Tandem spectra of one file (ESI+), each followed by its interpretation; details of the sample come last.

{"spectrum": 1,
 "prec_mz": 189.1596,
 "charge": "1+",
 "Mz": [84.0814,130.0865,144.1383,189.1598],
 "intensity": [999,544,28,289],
 "assignment": ["C5H10N+","C6H12NO2+","","precursor"]}
Result: Ion formula C9H21N2O2+; adduct and structure open. Class: Carboxylic acids and derivatives. (p = 1.00). Retention 1.1 min.

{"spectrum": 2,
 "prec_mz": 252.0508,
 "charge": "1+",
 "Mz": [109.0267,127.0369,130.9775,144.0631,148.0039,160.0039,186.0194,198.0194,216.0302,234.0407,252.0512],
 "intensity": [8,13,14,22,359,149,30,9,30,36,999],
 "assignment": ["","","","C4H11NNaO3+","C2H7NNaO3S+","C3H7NNaO3S+","","","","C6H13NNaO5S+","precursor"]}
Result: Ion formula C6H15NNaO6S+; adduct and structure open. Class: Organic sulfonic acids and derivatives. (p = 1.00). Retention 1.2 min.

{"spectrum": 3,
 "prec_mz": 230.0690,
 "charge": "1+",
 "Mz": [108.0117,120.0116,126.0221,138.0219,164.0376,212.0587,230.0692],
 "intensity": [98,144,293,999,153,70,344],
 "assignment": ["C2H6NO2S+","C3H6NO2S+","C2H8NO3S+","C3H8NO3S+","C5H10NO3S+","C6H14NO5S+","precursor"]}
Result: Neutral formula C6H15NO6S ([M+H]+); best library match TES, SMILES O=S(=O)(O)CCNC(CO)(CO)CO. Class: Organic acids and derivatives / Organic sulfonic acids and derivatives. Retention 1.2 min.

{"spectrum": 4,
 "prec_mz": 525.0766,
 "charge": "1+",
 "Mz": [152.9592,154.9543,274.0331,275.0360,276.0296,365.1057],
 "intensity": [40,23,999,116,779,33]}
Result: Not annotated. Retention 1.2 min.

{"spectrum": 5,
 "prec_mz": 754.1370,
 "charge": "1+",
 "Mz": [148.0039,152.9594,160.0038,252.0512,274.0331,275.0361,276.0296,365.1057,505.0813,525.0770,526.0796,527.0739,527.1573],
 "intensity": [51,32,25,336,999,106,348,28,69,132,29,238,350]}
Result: No confident match or formula. Retention 1.2 min.

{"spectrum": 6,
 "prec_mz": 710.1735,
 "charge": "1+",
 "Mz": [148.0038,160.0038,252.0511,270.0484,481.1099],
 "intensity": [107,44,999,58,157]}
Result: Unknown. Retention 1.2 min.

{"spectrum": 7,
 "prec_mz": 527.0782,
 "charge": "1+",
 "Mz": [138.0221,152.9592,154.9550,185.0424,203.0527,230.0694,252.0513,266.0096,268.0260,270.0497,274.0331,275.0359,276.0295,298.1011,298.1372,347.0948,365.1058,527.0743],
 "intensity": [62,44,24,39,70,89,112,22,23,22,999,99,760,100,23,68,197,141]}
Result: Unknown. Retention 1.2 min.

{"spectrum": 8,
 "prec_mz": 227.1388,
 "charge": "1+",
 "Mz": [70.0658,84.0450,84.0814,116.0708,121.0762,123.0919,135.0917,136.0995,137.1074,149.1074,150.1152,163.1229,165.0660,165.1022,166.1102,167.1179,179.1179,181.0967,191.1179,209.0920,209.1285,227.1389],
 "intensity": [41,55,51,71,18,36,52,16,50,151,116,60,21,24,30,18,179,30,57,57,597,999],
 "assignment": ["C4H8N+","C4H6NO+","C5H10N+","C5H10NO2+","","C7H11N2+","C8H11N2+","","C8H13N2+","C9H13N2+","C9H14N2+•","C10H15N2+","","C9H13N2O+","","","C10H15N2O+","C9H13N2O2+","C11H15N2O+","","C11H17N2O2+","precursor"]}
Result: C11H19N2O3+; most likely C11H18N2O3 as [M+H]+. No structure assigned. (p = 0.93). Retention 1.3 min.

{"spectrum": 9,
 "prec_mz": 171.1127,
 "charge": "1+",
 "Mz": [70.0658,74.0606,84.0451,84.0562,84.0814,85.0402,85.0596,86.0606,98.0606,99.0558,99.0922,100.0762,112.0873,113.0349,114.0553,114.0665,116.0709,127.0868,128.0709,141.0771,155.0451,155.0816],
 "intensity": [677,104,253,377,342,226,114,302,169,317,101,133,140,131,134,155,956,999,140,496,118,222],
 "assignment": ["C4H8N+","C3H8NO+","C4H6NO+","","C5H10N+","C3H5N2O+","","C4H8NO+","C5H8NO+","C4H7N2O+","C5H11N2+","C5H10NO+","","C4H5N2O2+","C5H8NO2+","","C5H10NO2+","C6H11N2O+","C6H10NO2+","","","C7H11N2O2+"]}
Result: Ion formula C8H15N2O2+; adduct and structure open. (p = 0.98). Retention 1.3 min.

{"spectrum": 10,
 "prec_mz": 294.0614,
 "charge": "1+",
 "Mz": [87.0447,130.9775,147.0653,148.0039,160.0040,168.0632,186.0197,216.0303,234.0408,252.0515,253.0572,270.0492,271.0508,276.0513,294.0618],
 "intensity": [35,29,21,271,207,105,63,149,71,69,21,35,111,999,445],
 "assignment": ["","","","C2H7NNaO3S+","","C6H11NNaO3+","C5H9NNaO3S+","C6H11NNaO4S+","C6H13NNaO5S+","C6H15NNaO6S+","","","","C8H15NNaO6S+","precursor"]}
Result: C8H17NNaO7S+; most likely C8H17NO7S as [M+Na]+. No structure assigned. Class: Organic sulfonic acids and derivatives. (p = 0.99). Retention 1.3 min.

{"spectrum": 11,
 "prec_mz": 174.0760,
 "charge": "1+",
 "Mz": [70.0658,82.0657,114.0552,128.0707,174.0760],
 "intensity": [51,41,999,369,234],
 "assignment": ["C4H8N+","C5H8N+","C5H8NO2+","C6H10NO2+","precursor"]}
Result: C7H12NO4+; most likely C7H11NO4 as [M+H]+. No structure assigned. (p = 0.87). Retention 1.3 min.

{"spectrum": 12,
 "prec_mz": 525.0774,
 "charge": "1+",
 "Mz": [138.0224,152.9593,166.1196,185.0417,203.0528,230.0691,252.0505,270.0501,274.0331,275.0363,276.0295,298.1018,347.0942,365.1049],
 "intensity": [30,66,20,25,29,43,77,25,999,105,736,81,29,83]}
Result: Unknown. Retention 1.3 min.

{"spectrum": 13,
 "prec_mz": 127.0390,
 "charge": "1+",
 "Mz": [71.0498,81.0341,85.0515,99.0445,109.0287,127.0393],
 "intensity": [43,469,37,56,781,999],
 "assignment": ["C4H7O+","C5H5O+","","C5H7O2+","C6H5O2+","precursor"]}
Result: Ion formula C6H7O3+; adduct and structure open. (p = 1.00). Retention 1.4 min.

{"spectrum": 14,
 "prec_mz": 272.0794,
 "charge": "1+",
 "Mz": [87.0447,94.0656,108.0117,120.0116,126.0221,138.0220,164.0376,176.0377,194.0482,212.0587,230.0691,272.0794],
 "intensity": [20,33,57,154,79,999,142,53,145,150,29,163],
 "assignment": ["","","C2H6NO2S+","C3H6NO2S+","C2H8NO3S+","C3H8NO3S+","C5H10NO3S+","C6H10NO3S+","C6H12NO4S+","C6H14NO5S+","","precursor"]}
Result: C8H18NO7S+; most likely C8H17NO7S as [M+H]+. No structure assigned. Class: Organic sulfonic acids and derivatives. (p = 0.99). Retention 1.4 min.

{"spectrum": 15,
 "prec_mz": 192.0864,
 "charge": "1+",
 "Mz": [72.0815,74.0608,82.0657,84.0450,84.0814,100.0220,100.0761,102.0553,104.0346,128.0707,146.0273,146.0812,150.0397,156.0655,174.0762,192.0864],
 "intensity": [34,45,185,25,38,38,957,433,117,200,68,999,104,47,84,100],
 "assignment": ["","C3H8NO+","C5H8N+","","","","C5H10NO+","C4H8NO2+","C3H6NO3+","C6H10NO2+","","C6H12NO3+","C4H8NO5+","C7H10NO3+","C7H12NO4+","precursor"]}
Result: C7H14NO5+; most likely C7H13NO5 as [M+H]+. No structure assigned. Class: Carboxylic acids and derivatives. (p = 0.98). Retention 1.4 min.
Chance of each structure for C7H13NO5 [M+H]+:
0.20 CC(NC(C(=O)O)C(C)O)C(=O)O
0.80 none of these

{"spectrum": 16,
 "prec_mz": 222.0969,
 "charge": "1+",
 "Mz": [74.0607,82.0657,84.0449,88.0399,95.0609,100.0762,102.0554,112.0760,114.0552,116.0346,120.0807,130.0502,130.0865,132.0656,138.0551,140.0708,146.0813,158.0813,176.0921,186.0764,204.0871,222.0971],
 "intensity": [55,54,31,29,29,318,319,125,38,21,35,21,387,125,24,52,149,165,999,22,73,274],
 "assignment": ["C3H8NO+","","","","","","C4H8NO2+","C6H10NO+","C5H8NO2+","","","","C6H12NO2+","C5H10NO3+","","","","C7H12NO3+","C7H14NO4+","C8H12NO4+","C8H14NO5+","precursor"]}
Result: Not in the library, but it fragments like a known compound (CCC(NC(C(=O)O)C(C)O)C(=O)O) offset by +15.9949 = +O. Formula C8H15NO6, [M+H]+. Suggests an extra oxygen (hydroxylated or oxidized form). The link is tentative. Retention 1.4 min.

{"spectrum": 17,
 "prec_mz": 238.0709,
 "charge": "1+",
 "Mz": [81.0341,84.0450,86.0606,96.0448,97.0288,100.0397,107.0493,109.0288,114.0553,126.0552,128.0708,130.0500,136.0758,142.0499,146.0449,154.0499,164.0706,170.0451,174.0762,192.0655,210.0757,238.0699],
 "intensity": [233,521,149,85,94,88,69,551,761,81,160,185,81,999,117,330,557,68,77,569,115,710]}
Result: No confident match or formula. Retention 1.4 min.

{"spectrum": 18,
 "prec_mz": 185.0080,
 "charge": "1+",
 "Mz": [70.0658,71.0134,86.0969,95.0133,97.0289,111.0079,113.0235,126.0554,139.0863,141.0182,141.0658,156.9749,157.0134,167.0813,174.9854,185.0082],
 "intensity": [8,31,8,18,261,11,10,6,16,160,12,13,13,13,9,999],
 "assignment": ["","C3H3O2+","","C5H3O2+","C5H5O2+","C5H3O3+","","","","C6H5O4+","","","C6H5O5+","","","precursor"]}
Result: Ion formula C7H5O6+; adduct and structure open. Class: Pyrans. (p = 0.99). Retention 1.4 min.

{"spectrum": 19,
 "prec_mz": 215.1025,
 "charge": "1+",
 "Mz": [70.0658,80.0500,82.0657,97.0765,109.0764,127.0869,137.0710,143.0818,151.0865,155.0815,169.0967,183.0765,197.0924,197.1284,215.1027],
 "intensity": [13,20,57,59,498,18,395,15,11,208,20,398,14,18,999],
 "assignment": ["","","C5H8N+","C5H9N2+","C6H9N2+","","C7H9N2O+","","","C7H11N2O2+","C8H13N2O2+","C8H11N2O3+","","","precursor"]}
Result: C9H15N2O4+; most likely C9H14N2O4 as [M+H]+. No structure assigned. (p = 0.93). Retention 1.5 min.

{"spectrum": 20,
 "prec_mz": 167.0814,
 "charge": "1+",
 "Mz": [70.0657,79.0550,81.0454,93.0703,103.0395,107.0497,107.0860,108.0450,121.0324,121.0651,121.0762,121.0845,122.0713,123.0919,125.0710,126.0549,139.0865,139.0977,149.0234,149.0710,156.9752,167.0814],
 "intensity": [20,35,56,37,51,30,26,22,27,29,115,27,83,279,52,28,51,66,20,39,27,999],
 "assignment": ["C4H8N+","C6H7+","C4H5N2+","C7H9+","","C7H7O+","","C6H6NO+","","","C7H9N2+","","","C7H11N2+","C6H9N2O+","C6H8NO2+","C7H11N2O+","","","C8H9N2O+","","precursor"]}
Result: Ion formula C8H11N2O2+; adduct and structure open. (p = 0.99). Retention 1.5 min.

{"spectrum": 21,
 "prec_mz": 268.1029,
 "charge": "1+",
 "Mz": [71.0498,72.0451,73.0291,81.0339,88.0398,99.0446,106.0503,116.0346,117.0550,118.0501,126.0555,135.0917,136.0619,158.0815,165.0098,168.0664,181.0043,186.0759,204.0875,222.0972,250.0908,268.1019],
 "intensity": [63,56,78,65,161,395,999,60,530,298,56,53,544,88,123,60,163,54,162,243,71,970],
 "assignment": ["C4H7O+","C3H6NO+","C3H5O2+","C5H5O+","C3H6NO2+","C5H7O2+","C3H8NO3+","C4H6NO3+","C5H9O3+","C4H8NO3+","C6H8NO2+","","","C7H12NO3+","","C8H10NO3+","","C8H12NO4+","C8H14NO5+","C8H16NO6+","","precursor"]}
Result: C9H18NO8+; most likely C9H17NO8 as [M+H]+. No structure assigned. Class: Carboxylic acids and derivatives. (p = 0.98). Retention 1.5 min.

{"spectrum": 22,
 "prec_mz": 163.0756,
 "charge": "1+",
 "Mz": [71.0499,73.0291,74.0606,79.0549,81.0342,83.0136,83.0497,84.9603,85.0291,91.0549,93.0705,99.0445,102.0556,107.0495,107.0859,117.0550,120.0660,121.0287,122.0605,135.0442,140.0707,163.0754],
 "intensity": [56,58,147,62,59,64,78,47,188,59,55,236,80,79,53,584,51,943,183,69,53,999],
 "assignment": ["C4H7O+","C3H5O2+","","C6H7+","C5H5O+","C4H3O2+","C5H7O+","","C4H5O2+","C7H7+","C7H9+","C5H7O2+","","C7H7O+","C8H11+","","","C7H5O2+","","C8H7O2+","","precursor"]}
Result: Ion formula C10H11O2+; adduct and structure open. (p = 0.98). Retention 1.5 min.
Chance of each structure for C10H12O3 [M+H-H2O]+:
0.10 Propylparaben, CCCOC(=O)c1ccc(O)cc1
0.90 none of these

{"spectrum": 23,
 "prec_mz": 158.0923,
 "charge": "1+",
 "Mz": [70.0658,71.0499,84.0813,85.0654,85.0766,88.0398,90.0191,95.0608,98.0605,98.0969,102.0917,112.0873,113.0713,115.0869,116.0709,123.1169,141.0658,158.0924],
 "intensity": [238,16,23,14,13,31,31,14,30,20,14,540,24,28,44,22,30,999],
 "assignment": ["C4H8N+","","C5H10N+","","","C3H6NO2+","","","C5H8NO+","","","C5H10N3+","C5H9N2O+","C5H11N2O+","C5H10NO2+","","C6H9N2O2+","precursor"]}
Result: C6H12N3O2+; most likely C6H11N3O2 as [M+H]+. No structure assigned. Class: Carboxylic acids and derivatives. (p = 0.96). Retention 1.5 min.
Chance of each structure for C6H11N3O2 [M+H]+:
0.25 2-amino-5-(cyanoamino)pentanoic acid, N#CNCCCC(N)C(=O)O
0.23 NC1=NCCCC(C(=O)O)N1
0.04 2-amino-2-(propyliminomethylimino)acetic acid, CCCN=CN=C(N)C(=O)O
0.48 none of these

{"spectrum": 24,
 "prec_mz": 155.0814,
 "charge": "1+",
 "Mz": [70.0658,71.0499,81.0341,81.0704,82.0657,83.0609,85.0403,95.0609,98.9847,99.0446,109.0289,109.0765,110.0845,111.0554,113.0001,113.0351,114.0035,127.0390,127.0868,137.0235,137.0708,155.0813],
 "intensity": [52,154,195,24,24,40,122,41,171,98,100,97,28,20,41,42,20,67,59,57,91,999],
 "assignment": ["C4H8N+","C4H7O+","C5H5O+","C6H9+","C5H8N+","C4H7N2+","C3H5N2O+","C5H7N2+","","C5H7O2+","C6H5O2+","C6H9N2+","","C5H7N2O+","","C4H5N2O2+","","","C6H11N2O+","","C7H9N2O+","precursor"]}
Result: Ion formula C7H11N2O2+; adduct and structure open. (p = 1.00). Retention 1.5 min.
Chance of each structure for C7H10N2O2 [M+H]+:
0.13 Cyclo-prolylglycine, O=C1NCC(=O)N2CCCC12
0.06 3-prop-2-enylpiperazine-2,5-dione, C=CCC1NC(=O)CNC1=O
0.03 6,7,8,8a-tetrahydro-4H-pyrrolo[1,2-a]pyrazine-1,3-dione, O=C1CN2CCCC2C(=O)N1
0.78 none of these

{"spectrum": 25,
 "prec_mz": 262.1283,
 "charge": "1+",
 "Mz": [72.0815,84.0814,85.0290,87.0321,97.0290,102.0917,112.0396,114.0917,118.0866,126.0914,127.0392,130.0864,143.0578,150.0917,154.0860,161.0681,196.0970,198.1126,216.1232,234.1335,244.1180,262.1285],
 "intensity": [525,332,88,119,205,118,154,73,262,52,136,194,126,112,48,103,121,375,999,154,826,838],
 "assignment": ["C4H10N+","C5H10N+","C4H5O2+","","C5H5O2+","C5H12NO+","C5H6NO2+","C6H12NO+","C5H12NO2+","C7H12NO+","C6H7O3+","C6H12NO2+","","C9H12NO+","C8H12NO2+","","C10H14NO3+","C10H16NO3+","C10H18NO4+","C10H20NO5+","C11H18NO5+","precursor"]}
Result: Ion formula C11H20NO6+; adduct and structure open. Class: Carboxylic acids and derivatives. (p = 1.00). Retention 1.6 min.

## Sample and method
Organism: Streptomyces cattleya
Instrument: Q Exactive
Medium: R5A
Extract: PBS
Genotype: wild type
Title: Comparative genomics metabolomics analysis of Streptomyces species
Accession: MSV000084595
